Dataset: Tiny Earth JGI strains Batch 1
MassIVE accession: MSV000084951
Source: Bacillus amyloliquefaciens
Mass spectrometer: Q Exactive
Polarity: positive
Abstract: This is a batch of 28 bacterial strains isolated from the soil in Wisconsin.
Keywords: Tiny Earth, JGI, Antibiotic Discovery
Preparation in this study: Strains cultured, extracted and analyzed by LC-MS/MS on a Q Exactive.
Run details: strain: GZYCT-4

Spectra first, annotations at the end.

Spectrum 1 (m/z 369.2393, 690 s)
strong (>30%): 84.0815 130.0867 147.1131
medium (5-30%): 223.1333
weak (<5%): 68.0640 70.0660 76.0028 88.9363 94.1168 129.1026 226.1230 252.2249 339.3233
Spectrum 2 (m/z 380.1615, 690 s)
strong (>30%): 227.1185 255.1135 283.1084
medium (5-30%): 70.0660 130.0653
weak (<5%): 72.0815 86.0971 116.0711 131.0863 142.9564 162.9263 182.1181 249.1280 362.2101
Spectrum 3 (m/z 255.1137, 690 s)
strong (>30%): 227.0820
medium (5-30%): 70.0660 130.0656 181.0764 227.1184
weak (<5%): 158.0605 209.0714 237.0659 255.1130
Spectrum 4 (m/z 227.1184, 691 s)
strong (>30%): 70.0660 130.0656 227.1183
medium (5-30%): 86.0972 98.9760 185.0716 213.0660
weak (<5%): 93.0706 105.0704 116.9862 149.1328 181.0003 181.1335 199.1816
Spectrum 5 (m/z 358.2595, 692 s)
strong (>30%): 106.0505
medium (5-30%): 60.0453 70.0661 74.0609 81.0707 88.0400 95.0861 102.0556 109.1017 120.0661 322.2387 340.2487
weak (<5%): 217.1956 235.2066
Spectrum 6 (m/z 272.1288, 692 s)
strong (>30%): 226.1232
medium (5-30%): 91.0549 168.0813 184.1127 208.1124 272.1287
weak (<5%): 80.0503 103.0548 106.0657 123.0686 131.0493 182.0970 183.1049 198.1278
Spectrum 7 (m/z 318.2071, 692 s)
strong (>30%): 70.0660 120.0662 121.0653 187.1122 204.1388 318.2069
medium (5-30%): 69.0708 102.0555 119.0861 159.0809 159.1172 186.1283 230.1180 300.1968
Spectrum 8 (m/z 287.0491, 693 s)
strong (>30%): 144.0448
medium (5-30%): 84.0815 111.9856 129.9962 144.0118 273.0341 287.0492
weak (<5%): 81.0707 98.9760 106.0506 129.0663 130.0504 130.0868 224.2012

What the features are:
1 (369.2393): C19H33N2O5+; most likely C19H32N2O5 as [M+H]+. No structure assigned. Class: Carboxylic acids and derivatives.
Peak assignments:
- 223.1333 C13H19O3+
- 147.1131 C6H15N2O2+
- 130.0867 C6H12NO2+
- 84.0815 C5H10N+
2 (380.1615): C21H22N3O4+; most likely C21H21N3O4 as [M+H]+. No structure assigned.
Peak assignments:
- 283.1084 C16H15N2O3+
- 255.1135 C15H15N2O2+
- 227.1185 C14H15N2O+
- 130.0653 C9H8N+
- 70.0660 C4H8N+
3 (255.1137): Formula only (level 4): ion C15H15N2O2+; adduct uncertain. May be an in-source fragment of 2.
Peak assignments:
- 255.1130 precursor
- 227.1184 C14H15N2O+
- 227.0820 C13H11N2O2+
- 181.0764 C12H9N2+
- 130.0656 C9H8N+
- 70.0660 C4H8N+
4 (227.1184): The ion is C14H15N2O+. Class: Indoles and derivatives.
Peak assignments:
- 227.1183 precursor
- 185.0716 C11H9N2O+
- 130.0656 C9H8N+
- 70.0660 C4H8N+
5 (358.2595): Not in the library, but it fragments like 3-hydroxylauroyl serine (CCCCCCCCCC(O)CC(=O)NC(CO)C(=O)O) offset by +54.0470 = +C4H6. That gives C19H35NO5 ([M+H]+). The scaffold is a hypothesis.
Peak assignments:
- 340.2487 C19H34NO4+
- 322.2387 C19H32NO3+
- 235.2066 C16H27O+
- 217.1956 C16H25+
- 109.1017 C8H13+
- 106.0505 C3H8NO3+
- 95.0861 C7H11+
- 88.0400 C3H6NO2+
- 81.0707 C6H9+
- 60.0453 C2H6NO+
6 (272.1288): C16H18NO3+; most likely C16H17NO3 as [M+H]+. No structure assigned. Class: Phenylpropanoic acids.
Peak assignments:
- 272.1287 precursor
- 226.1232 C15H16NO+
- 208.1124 C15H14N+
- 184.1127 C13H14N+
- 182.0970 C13H12N+
- 168.0813 C12H10N+
- 106.0657 C7H8N+
- 91.0549 C7H7+
7 (318.2071): The ion is C19H28NO3+.
Peak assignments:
- 318.2069 precursor
- 300.1968 C19H26NO2+
- 230.1180 C14H16NO2+
- 204.1388 C13H18NO+
- 187.1122 C13H15O+
- 186.1283 C13H16N+
- 159.1172 C12H15+
- 159.0809 C11H11O+
- 121.0653 C8H9O+
- 120.0662 C4H10NO3+
- 119.0861 C9H11+
- 102.0555 C4H8NO2+
- 70.0660 C4H8N+
- 69.0708 C5H9+
8 (287.0491): The ion is C14H11N2O3S+. Class: Indoles and derivatives.
Peak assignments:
- 287.0492 precursor
- 273.0341 C13H9N2O3S+
- 144.0448 C9H6NO+
- 144.0118 C5H6NO2S+
- 129.9962 C4H4NO2S+
- 111.9856 C4H2NOS+
